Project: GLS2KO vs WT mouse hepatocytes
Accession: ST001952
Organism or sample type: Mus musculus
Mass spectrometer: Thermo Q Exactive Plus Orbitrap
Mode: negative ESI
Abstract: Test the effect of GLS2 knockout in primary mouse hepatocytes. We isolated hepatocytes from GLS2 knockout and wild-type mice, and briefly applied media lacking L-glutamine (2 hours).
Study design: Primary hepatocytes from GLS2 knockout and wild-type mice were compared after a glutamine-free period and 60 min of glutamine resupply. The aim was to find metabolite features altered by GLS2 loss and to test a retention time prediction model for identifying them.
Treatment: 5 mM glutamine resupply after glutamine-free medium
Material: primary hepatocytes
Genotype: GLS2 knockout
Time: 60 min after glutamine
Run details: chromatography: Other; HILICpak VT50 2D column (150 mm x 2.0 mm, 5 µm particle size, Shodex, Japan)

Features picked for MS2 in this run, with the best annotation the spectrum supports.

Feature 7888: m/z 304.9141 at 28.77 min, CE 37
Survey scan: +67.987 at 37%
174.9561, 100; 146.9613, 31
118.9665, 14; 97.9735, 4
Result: No confident match or formula.

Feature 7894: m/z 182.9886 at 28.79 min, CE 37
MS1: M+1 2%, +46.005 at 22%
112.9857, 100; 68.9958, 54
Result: Ion formula C3HF6O2-; adduct and structure open. Estimated probability 0.93.
Assigned peaks: 68.9958: CF3- | 112.9857: C2F3O2-

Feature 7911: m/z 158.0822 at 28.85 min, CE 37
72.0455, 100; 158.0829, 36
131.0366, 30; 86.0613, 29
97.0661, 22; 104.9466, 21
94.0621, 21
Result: C7H12NO3-; most likely C7H13NO3 as [M-H]-. No structure assigned. Estimated probability 0.93.
Assigned peaks: 72.0455: C3H6NO- | 86.0613: C4H8NO- | 97.0661: C6H9O- | 158.0829: precursor
